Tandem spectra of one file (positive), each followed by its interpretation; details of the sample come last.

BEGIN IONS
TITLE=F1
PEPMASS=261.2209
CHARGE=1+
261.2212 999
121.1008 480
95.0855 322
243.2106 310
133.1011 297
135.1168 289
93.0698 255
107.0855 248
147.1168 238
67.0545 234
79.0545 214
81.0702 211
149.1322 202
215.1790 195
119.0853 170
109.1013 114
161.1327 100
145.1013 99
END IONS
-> The ion is C18H29O+. Estimated probability 1.00. It comes off at 293 s.
Fragment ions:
  67.0545 C5H7+
  79.0545 C6H7+
  81.0702 C6H9+
  93.0698 C7H9+
  95.0855 C7H11+
  107.0855 C8H11+
  109.1013 C8H13+
  119.0853 C9H11+
  121.1008 C9H13+
  133.1011 C10H13+
  135.1168 C10H15+
  145.1013 C11H13+
  147.1168 C11H15+
  149.1322 C11H17+
  161.1327 C12H17+
  215.1790 C16H23+
  243.2106 C18H27+
  261.2212 C18H29O+ precursor

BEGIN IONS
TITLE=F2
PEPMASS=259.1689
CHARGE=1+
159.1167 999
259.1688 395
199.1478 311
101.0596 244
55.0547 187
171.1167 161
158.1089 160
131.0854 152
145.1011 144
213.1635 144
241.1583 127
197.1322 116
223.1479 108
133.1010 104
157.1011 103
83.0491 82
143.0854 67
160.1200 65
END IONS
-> The ion is C17H23O2+. Estimated probability 0.99. It comes off at 297 s.
Fragment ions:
  55.0547 C4H7+
  83.0491 C5H7O+
  101.0596 C5H9O2+
  131.0854 C10H11+
  133.1010 C10H13+
  143.0854 C11H11+
  145.1011 C11H13+
  157.1011 C12H13+
  158.1089 C12H14+•
  159.1167 C12H15+
  171.1167 C13H15+
  197.1322 C15H17+
  199.1478 C15H19+
  213.1635 C16H21+
  223.1479 C17H19+
  241.1583 C17H21O+
  259.1688 C17H23O2+ precursor

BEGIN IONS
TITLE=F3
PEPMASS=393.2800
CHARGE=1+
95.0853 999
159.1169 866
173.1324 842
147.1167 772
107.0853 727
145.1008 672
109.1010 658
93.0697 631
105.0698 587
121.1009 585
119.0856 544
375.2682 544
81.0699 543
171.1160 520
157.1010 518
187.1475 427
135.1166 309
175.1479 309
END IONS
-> Not annotated. It comes off at 293 s.

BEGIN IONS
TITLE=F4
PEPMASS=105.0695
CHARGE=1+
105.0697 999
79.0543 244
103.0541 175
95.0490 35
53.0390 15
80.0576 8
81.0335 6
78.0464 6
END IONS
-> The ion is C8H9+. Estimated probability 1.00. It comes off at 299 s.
Fragment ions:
  53.0390 C4H5+
  79.0543 C6H7+
  105.0697 C8H9+ precursor

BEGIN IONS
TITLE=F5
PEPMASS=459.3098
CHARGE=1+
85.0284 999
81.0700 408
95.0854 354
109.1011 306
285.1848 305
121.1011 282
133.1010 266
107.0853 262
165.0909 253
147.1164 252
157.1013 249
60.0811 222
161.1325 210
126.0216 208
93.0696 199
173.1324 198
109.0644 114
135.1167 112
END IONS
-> The ion is C28H43O5+. Class: Steroids and steroid derivatives. Estimated probability 0.94. It comes off at 286 s.
Fragment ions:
  81.0700 C6H9+
  85.0284 C4H5O2+
  93.0696 C7H9+
  95.0854 C7H11+
  107.0853 C8H11+
  109.0644 C7H9O+
  109.1011 C8H13+
  121.1011 C9H13+
  133.1010 C10H13+
  135.1167 C10H15+
  147.1164 C11H15+
  157.1013 C12H13+
  161.1325 C12H17+
  165.0909 C10H13O2+
  173.1324 C13H17+
  285.1848 C19H25O2+

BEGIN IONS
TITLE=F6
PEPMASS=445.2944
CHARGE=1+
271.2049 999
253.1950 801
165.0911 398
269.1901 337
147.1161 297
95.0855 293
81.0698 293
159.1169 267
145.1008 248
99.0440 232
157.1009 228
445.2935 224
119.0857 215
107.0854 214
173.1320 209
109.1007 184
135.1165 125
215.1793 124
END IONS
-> The ion is C27H41O5+. Class: Steroids and steroid derivatives. Estimated probability 1.00. It comes off at 291 s.
Fragment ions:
  81.0698 C6H9+
  95.0855 C7H11+
  99.0440 C5H7O2+
  107.0854 C8H11+
  109.1007 C8H13+
  119.0857 C9H11+
  135.1165 C10H15+
  145.1008 C11H13+
  147.1161 C11H15+
  157.1009 C12H13+
  159.1169 C12H15+
  165.0911 C10H13O2+
  173.1320 C13H17+
  215.1793 C16H23+
  253.1950 C19H25+
  269.1901 C19H25O+
  271.2049 C19H27O+
  445.2935 C27H41O5+ precursor

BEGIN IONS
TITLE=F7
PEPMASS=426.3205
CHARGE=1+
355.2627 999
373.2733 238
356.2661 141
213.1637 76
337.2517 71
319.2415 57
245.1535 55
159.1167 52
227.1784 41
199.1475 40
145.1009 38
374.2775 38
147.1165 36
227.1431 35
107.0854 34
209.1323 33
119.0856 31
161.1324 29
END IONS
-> Level 2: cholic acid | C24H40O5 | [M+NH4]+ | CC(CCC(=O)O)C1CCC2C3C(O)CC4CC(O)CCC4(C)C3CC(O)C12C. (Lipids and lipid-like molecules > Steroids and steroid derivatives). It comes off at 297 s.
Fragment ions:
  107.0854 C8H11+
  119.0856 C9H11+
  145.1009 C11H13+
  147.1165 C11H15+
  159.1167 C12H15+
  161.1324 C12H17+
  199.1475 C15H19+
  209.1323 C16H17+
  213.1637 C16H21+
  227.1431 C16H19O+
  227.1784 C17H23+
  337.2517 C24H33O+
  355.2627 C24H35O2+
  373.2733 C24H37O3+

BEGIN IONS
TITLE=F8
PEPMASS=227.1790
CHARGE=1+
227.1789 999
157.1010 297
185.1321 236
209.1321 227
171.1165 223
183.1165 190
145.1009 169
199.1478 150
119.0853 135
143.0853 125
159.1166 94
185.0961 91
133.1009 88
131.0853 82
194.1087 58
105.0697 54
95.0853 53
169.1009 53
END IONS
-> The ion is C17H23+. Estimated probability 1.00. It comes off at 297 s.
Fragment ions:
  95.0853 C7H11+
  105.0697 C8H9+
  119.0853 C9H11+
  131.0853 C10H11+
  133.1009 C10H13+
  143.0853 C11H11+
  145.1009 C11H13+
  157.1010 C12H13+
  159.1166 C12H15+
  169.1009 C13H13+
  171.1165 C13H15+
  183.1165 C14H15+
  185.1321 C14H17+
  199.1478 C15H19+
  227.1789 C17H23+ precursor

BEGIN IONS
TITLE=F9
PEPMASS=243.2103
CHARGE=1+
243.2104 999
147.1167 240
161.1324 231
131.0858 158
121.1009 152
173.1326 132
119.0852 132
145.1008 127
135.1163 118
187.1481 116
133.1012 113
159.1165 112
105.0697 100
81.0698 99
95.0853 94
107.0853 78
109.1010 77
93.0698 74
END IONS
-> The ion is C18H27+. Estimated probability 1.00. It comes off at 292 s.
Fragment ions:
  81.0698 C6H9+
  93.0698 C7H9+
  95.0853 C7H11+
  105.0697 C8H9+
  107.0853 C8H11+
  109.1010 C8H13+
  119.0852 C9H11+
  121.1009 C9H13+
  131.0858 C10H11+
  133.1012 C10H13+
  135.1163 C10H15+
  145.1008 C11H13+
  147.1167 C11H15+
  159.1165 C12H15+
  161.1324 C12H17+
  173.1326 C13H17+
  187.1481 C14H19+
  243.2104 C18H27+ precursor

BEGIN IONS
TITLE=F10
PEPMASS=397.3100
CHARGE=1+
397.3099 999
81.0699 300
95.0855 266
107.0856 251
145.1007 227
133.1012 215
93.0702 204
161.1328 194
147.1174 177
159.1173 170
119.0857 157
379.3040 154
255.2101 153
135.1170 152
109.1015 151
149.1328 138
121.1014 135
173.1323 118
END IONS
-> The ion is C27H41O2+. Class: Steroids and steroid derivatives. Estimated probability 1.00. It comes off at 302 s.
Fragment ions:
  81.0699 C6H9+
  93.0702 C7H9+
  95.0855 C7H11+
  107.0856 C8H11+
  109.1015 C8H13+
  119.0857 C9H11+
  121.1014 C9H13+
  133.1012 C10H13+
  135.1170 C10H15+
  145.1007 C11H13+
  147.1174 C11H15+
  149.1328 C11H17+
  159.1173 C12H15+
  161.1328 C12H17+
  173.1323 C13H17+
  255.2101 C19H27+
  397.3099 C27H41O2+ precursor
Ranked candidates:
  3beta,7alpha-Dihydroxy-5-cholestenoate, CC(CCCC(C)C1CCC2C3C(O)C=C4CC(O)CCC4(C)C3CCC12C)C(=O)O as [M+H-2H2O]+ 22%
  CC(CCCC(C)C1CCC2C3C=CC4=CC(O)CCC4(C)C3CCC12C)C(=O)O as [M+H-H2O]+ 4%
  3beta,4beta-dihydroxycholest-5-en-26-oate, CC(CCCC(C)C1CCC2C3CC=C4C(O)C(O)CCC4(C)C3CCC12C)C(=O)O as [M+H-2H2O]+ 4%
  something else 70%

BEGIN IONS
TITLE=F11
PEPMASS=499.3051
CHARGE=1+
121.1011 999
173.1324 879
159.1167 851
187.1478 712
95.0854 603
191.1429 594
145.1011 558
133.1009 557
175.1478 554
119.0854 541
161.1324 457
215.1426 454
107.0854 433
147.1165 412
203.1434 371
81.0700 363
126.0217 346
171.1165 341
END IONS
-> The ion is C30H43O6+. Class: Prenol lipids. Estimated probability 1.00. It comes off at 302 s.
Fragment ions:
  81.0700 C6H9+
  95.0854 C7H11+
  107.0854 C8H11+
  119.0854 C9H11+
  121.1011 C9H13+
  133.1009 C10H13+
  145.1011 C11H13+
  147.1165 C11H15+
  159.1167 C12H15+
  161.1324 C12H17+
  171.1165 C13H15+
  173.1324 C13H17+
  175.1478 C13H19+
  187.1478 C14H19+
  191.1429 C13H19O+
  203.1434 C14H19O+
  215.1426 C15H19O+

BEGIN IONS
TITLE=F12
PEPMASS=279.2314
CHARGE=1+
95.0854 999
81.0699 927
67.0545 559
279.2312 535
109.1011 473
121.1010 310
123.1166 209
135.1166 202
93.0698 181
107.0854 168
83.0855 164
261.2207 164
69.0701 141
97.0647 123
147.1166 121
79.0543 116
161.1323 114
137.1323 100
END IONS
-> The ion is C18H31O2+. Class: Fatty Acyls. Estimated probability 1.00. It comes off at 292 s.
Fragment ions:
  67.0545 C5H7+
  69.0701 C5H9+
  79.0543 C6H7+
  81.0699 C6H9+
  83.0855 C6H11+
  93.0698 C7H9+
  95.0854 C7H11+
  97.0647 C6H9O+
  107.0854 C8H11+
  109.1011 C8H13+
  121.1010 C9H13+
  123.1166 C9H15+
  135.1166 C10H15+
  137.1323 C10H17+
  147.1166 C11H15+
  161.1323 C12H17+
  261.2207 C18H29O+
  279.2312 C18H31O2+ precursor

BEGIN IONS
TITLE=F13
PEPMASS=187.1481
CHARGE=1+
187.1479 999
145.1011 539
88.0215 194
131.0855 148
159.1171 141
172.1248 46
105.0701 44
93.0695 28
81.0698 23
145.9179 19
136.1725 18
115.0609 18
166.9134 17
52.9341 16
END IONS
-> The ion is C14H19+. Estimated probability 1.00. It comes off at 303 s.
Fragment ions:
  81.0698 C6H9+
  93.0695 C7H9+
  105.0701 C8H9+
  131.0855 C10H11+
  145.1011 C11H13+
  159.1171 C12H15+
  187.1479 C14H19+ precursor

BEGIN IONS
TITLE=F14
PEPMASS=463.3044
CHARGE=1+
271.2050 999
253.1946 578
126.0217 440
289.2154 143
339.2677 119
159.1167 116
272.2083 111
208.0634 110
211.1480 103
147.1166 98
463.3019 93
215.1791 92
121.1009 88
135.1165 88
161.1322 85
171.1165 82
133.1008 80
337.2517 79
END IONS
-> C27H43O6+; most likely C27H42O6 as [M+H]+. No structure assigned. Estimated probability 0.97. It comes off at 307 s.
Fragment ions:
  121.1009 C9H13+
  133.1008 C10H13+
  135.1165 C10H15+
  147.1166 C11H15+
  159.1167 C12H15+
  161.1322 C12H17+
  171.1165 C13H15+
  211.1480 C16H19+
  215.1791 C16H23+
  253.1946 C19H25+
  271.2050 C19H27O+
  289.2154 C19H29O2+
  337.2517 C24H33O+
  339.2677 C24H35O+
  463.3019 C27H43O6+ precursor

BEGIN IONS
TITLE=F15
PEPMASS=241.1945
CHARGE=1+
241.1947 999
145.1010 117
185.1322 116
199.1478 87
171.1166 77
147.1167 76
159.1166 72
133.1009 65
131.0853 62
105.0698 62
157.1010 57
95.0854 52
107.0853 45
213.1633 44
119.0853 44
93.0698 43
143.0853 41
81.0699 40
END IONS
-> The ion is C18H25+. Estimated probability 1.00. It comes off at 298 s.
Fragment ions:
  81.0699 C6H9+
  93.0698 C7H9+
  95.0854 C7H11+
  105.0698 C8H9+
  107.0853 C8H11+
  119.0853 C9H11+
  131.0853 C10H11+
  133.1009 C10H13+
  143.0853 C11H11+
  145.1010 C11H13+
  147.1167 C11H15+
  157.1010 C12H13+
  159.1166 C12H15+
  171.1166 C13H15+
  185.1322 C14H17+
  199.1478 C15H19+
  213.1633 C16H21+
  241.1947 C18H25+ precursor
Ranked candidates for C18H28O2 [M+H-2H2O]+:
  Bolandiol, CC12CCC3C4CCC(O)C=C4CCC3C1CCC2O 15%
  something else 85%

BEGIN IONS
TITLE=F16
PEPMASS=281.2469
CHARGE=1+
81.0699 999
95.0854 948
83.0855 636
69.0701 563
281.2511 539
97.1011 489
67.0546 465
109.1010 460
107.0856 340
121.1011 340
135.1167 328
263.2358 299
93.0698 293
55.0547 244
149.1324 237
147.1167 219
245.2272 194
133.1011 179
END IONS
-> Lipid FA 18:2 (C18H32O2, [M+H]+), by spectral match. Compound class: fatty acid. It comes off at 308 s.
Fragment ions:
  67.0546 C5H7+
  69.0701 C5H9+
  81.0699 C6H9+
  83.0855 C6H11+
  93.0698 C7H9+
  95.0854 C7H11+
  97.1011 C7H13+
  107.0856 C8H11+
  109.1010 C8H13+
  121.1011 C9H13+
  133.1011 C10H13+
  135.1167 C10H15+
  147.1167 C11H15+
  149.1324 C11H17+
  263.2358 C18H31O+

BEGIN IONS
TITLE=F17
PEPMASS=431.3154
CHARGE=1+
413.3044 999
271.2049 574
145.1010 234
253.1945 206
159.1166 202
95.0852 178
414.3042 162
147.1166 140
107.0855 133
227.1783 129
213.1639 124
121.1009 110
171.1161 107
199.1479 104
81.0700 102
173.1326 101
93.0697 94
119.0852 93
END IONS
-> The ion is C27H43O4+. Class: Steroids and steroid derivatives. Estimated probability 1.00. It comes off at 304 s.
Fragment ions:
  81.0700 C6H9+
  93.0697 C7H9+
  95.0852 C7H11+
  107.0855 C8H11+
  119.0852 C9H11+
  121.1009 C9H13+
  145.1010 C11H13+
  147.1166 C11H15+
  159.1166 C12H15+
  171.1161 C13H15+
  173.1326 C13H17+
  199.1479 C15H19+
  213.1639 C16H21+
  227.1783 C17H23+
  253.1945 C19H25+
  271.2049 C19H27O+
  413.3044 C27H41O3+

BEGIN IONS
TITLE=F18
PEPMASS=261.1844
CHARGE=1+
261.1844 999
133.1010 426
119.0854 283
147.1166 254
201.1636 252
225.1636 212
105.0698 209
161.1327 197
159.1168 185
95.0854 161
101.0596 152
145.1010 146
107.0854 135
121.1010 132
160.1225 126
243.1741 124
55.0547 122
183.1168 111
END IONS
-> The ion is C17H25O2+. Estimated probability 1.00. It comes off at 297 s.
Fragment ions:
  55.0547 C4H7+
  95.0854 C7H11+
  101.0596 C5H9O2+
  105.0698 C8H9+
  107.0854 C8H11+
  119.0854 C9H11+
  121.1010 C9H13+
  133.1010 C10H13+
  145.1010 C11H13+
  147.1166 C11H15+
  159.1168 C12H15+
  161.1327 C12H17+
  183.1168 C14H15+
  201.1636 C15H21+
  225.1636 C17H21+
  243.1741 C17H23O+
  261.1844 C17H25O2+ precursor

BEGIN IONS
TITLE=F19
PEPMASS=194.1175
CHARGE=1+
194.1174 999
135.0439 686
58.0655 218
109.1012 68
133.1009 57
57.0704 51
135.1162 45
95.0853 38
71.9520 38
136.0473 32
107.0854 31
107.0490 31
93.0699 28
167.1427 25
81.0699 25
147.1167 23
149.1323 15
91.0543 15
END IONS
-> The ion is C11H16NO2+. Estimated probability 1.00. It comes off at 289 s.
Fragment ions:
  57.0704 C4H9+
  58.0655 C3H8N+
  93.0699 C7H9+
  95.0853 C7H11+
  107.0490 C7H7O+
  107.0854 C8H11+
  109.1012 C8H13+
  133.1009 C10H13+
  135.0439 C8H7O2+
  135.1162 C10H15+
  194.1174 C11H16NO2+ precursor
Ranked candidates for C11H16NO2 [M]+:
  (4-carboxyphenyl)methyl-trimethylazanium, C[N+](C)(C)Cc1ccc(C(=O)O)cc1 30%
  something else 70%

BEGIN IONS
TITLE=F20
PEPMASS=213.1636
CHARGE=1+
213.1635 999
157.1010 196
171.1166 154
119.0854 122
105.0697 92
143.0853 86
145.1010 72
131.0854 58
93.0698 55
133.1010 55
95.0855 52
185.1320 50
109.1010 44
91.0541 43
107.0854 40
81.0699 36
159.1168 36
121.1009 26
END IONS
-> The ion is C16H21+. Estimated probability 1.00. It comes off at 296 s.
Fragment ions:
  81.0699 C6H9+
  91.0541 C7H7+
  93.0698 C7H9+
  95.0855 C7H11+
  105.0697 C8H9+
  107.0854 C8H11+
  109.1010 C8H13+
  119.0854 C9H11+
  121.1009 C9H13+
  131.0854 C10H11+
  133.1010 C10H13+
  143.0853 C11H11+
  145.1010 C11H13+
  157.1010 C12H13+
  159.1168 C12H15+
  171.1166 C13H15+
  185.1320 C14H17+
  213.1635 C16H21+ precursor

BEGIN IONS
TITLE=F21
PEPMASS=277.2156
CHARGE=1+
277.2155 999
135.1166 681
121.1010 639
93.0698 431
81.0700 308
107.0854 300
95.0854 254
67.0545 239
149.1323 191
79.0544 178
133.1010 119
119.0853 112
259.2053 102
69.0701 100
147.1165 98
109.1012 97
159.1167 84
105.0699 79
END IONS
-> The ion is C18H29O2+. Estimated probability 1.00. It comes off at 307 s.
Fragment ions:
  67.0545 C5H7+
  69.0701 C5H9+
  79.0544 C6H7+
  81.0700 C6H9+
  93.0698 C7H9+
  95.0854 C7H11+
  105.0699 C8H9+
  107.0854 C8H11+
  109.1012 C8H13+
  119.0853 C9H11+
  121.1010 C9H13+
  133.1010 C10H13+
  135.1166 C10H15+
  147.1165 C11H15+
  149.1323 C11H17+
  159.1167 C12H15+
  259.2053 C18H27O+
  277.2155 C18H29O2+ precursor

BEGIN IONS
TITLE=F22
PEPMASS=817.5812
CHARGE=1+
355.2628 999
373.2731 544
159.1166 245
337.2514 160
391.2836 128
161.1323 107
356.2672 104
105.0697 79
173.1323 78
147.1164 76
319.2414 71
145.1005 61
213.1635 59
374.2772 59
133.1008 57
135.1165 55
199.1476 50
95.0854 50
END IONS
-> The ion is C48H81O10+. Class: Steroids and steroid derivatives. Estimated probability 1.00. It comes off at 283 s.
Fragment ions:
  95.0854 C7H11+
  105.0697 C8H9+
  133.1008 C10H13+
  135.1165 C10H15+
  145.1005 C11H13+
  147.1164 C11H15+
  159.1166 C12H15+
  161.1323 C12H17+
  173.1323 C13H17+
  199.1476 C15H19+
  213.1635 C16H21+
  319.2414 C24H31+
  337.2514 C24H33O+
  355.2628 C24H35O2+
  373.2731 C24H37O3+
  391.2836 C24H39O4+
Ranked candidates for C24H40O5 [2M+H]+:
  Muricholic acid, CC(CCC(=O)O)C1CCC2C3C(O)C(O)C4CC(O)CCC4(C)C3CCC12C 30%
  something else 70%

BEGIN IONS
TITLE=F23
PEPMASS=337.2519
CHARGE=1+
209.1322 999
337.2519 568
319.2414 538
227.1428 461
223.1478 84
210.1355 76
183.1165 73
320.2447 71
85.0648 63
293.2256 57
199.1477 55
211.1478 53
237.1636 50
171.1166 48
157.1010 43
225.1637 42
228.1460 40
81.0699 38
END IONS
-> Tentative composition C24H33O+. Estimated probability 0.84. It comes off at 297 s.
Fragment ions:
  85.0648 C5H9O+
  157.1010 C12H13+
  171.1166 C13H15+
  183.1165 C14H15+
  199.1477 C15H19+
  209.1322 C16H17+
  211.1478 C16H19+
  223.1478 C17H19+
  225.1637 C17H21+
  227.1428 C16H19O+
  237.1636 C18H21+
  293.2256 C22H29+
  319.2414 C24H31+
  337.2519 C24H33O+ precursor

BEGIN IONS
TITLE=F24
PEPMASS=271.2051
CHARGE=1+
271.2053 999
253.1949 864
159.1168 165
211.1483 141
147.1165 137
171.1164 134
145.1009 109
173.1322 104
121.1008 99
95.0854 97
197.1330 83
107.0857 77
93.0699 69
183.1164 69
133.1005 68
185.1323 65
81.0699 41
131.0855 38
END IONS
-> The ion is C19H27O+. Class: Steroids and steroid derivatives. Estimated probability 1.00. It comes off at 306 s.
Fragment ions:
  81.0699 C6H9+
  93.0699 C7H9+
  95.0854 C7H11+
  107.0857 C8H11+
  121.1008 C9H13+
  131.0855 C10H11+
  133.1005 C10H13+
  145.1009 C11H13+
  147.1165 C11H15+
  159.1168 C12H15+
  171.1164 C13H15+
  173.1322 C13H17+
  183.1164 C14H15+
  185.1323 C14H17+
  197.1330 C15H17+
  211.1483 C16H19+
  253.1949 C19H25+
  271.2053 C19H27O+ precursor

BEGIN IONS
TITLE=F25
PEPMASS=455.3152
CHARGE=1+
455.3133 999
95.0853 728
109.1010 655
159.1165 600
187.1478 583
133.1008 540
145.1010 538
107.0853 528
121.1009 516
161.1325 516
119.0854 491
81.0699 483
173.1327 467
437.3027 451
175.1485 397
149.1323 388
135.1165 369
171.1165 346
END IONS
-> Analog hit: enoxolone | CC1(C(=O)O)CCC2(C)CCC3(C)C(=CC(=O)C4C5(C)CCC(O)C(C)(C)C5CCC43C)C2C1 | [M+H-H2O]+ | delta +1.9793 | +O -CH2. That gives C29H43O4+. The formula is firmer than the structure. It comes off at 284 s.
Fragment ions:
  81.0699 C6H9+
  95.0853 C7H11+
  107.0853 C8H11+
  109.1010 C8H13+
  119.0854 C9H11+
  121.1009 C9H13+
  133.1008 C10H13+
  135.1165 C10H15+
  145.1010 C11H13+
  149.1323 C11H17+
  159.1165 C12H15+
  161.1325 C12H17+
  171.1165 C13H15+
  173.1327 C13H17+
  175.1485 C13H19+
  187.1478 C14H19+
  455.3133 C29H43O4+ precursor

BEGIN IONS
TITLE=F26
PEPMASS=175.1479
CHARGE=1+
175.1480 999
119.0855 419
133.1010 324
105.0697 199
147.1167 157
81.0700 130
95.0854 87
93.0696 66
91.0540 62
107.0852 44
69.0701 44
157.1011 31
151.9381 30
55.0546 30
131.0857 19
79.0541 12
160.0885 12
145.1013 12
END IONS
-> The ion is C13H19+. Estimated probability 1.00. It comes off at 301 s.
Fragment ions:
  55.0546 C4H7+
  69.0701 C5H9+
  81.0700 C6H9+
  91.0540 C7H7+
  93.0696 C7H9+
  95.0854 C7H11+
  105.0697 C8H9+
  107.0852 C8H11+
  119.0855 C9H11+
  131.0857 C10H11+
  133.1010 C10H13+
  147.1167 C11H15+
  175.1480 C13H19+ precursor
Ranked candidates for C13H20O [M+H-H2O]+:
  2,5,5-trimethyl-1,3,6,7-tetrahydronaphthalen-2-ol, CC1(O)CC=C2C(=CCCC2(C)C)C1 12%
  CC1=CC2=CC(O)CC(C)(C)C2CC1 (in silico) 3%
  something else 85%

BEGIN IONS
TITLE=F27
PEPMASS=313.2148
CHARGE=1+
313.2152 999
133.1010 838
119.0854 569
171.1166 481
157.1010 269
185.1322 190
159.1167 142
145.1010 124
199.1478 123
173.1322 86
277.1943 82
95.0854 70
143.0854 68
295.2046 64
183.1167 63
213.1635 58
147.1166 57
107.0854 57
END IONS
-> Tentative composition C21H29O2+. Estimated probability 0.81. It comes off at 297 s.
Fragment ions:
  95.0854 C7H11+
  107.0854 C8H11+
  119.0854 C9H11+
  133.1010 C10H13+
  143.0854 C11H11+
  145.1010 C11H13+
  147.1166 C11H15+
  157.1010 C12H13+
  159.1167 C12H15+
  171.1166 C13H15+
  173.1322 C13H17+
  183.1167 C14H15+
  185.1322 C14H17+
  199.1478 C15H19+
  213.1635 C16H21+
  277.1943 C21H25+
  295.2046 C21H27O+
  313.2152 C21H29O2+ precursor

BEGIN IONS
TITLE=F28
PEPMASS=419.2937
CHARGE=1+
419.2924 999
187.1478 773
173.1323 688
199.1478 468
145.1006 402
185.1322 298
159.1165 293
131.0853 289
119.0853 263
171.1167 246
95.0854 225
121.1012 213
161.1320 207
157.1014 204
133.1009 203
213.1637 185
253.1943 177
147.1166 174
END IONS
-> The ion is C29H39O2+. Estimated probability 0.91. It comes off at 283 s.
Fragment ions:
  95.0854 C7H11+
  119.0853 C9H11+
  121.1012 C9H13+
  131.0853 C10H11+
  133.1009 C10H13+
  145.1006 C11H13+
  147.1166 C11H15+
  157.1014 C12H13+
  159.1165 C12H15+
  161.1320 C12H17+
  171.1167 C13H15+
  173.1323 C13H17+
  185.1322 C14H17+
  187.1478 C14H19+
  199.1478 C15H19+
  213.1637 C16H21+
  253.1943 C19H25+
  419.2924 C29H39O2+ precursor

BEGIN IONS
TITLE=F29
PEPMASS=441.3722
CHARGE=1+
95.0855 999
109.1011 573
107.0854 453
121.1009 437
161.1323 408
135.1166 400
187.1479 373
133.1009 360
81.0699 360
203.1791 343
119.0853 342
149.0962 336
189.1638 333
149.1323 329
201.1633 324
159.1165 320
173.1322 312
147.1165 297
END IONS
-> The ion is C30H49O2+. Class: Prenol lipids. Estimated probability 1.00. It comes off at 301 s.
Fragment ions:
  81.0699 C6H9+
  95.0855 C7H11+
  107.0854 C8H11+
  109.1011 C8H13+
  119.0853 C9H11+
  121.1009 C9H13+
  133.1009 C10H13+
  135.1166 C10H15+
  147.1165 C11H15+
  149.0962 C10H13O+
  149.1323 C11H17+
  159.1165 C12H15+
  161.1323 C12H17+
  173.1322 C13H17+
  187.1479 C14H19+
  189.1638 C14H21+
  201.1633 C15H21+
  203.1791 C15H23+

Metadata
Source: Mus musculus
Instrument: Q Exactive
Strain: C57BL/6N
Material: stool
Sleep: sleep deprivation
Time: necropsy
Method: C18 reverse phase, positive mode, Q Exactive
Treatment: MV
Extract: methanol-water (1:1)
Latitude and longitude as deposited: 42.06 N, 87.67 W
Study: ONR Primary - Stool
Tags: sleep, GNPS, ONR, Stool, Metabolomics
Accession: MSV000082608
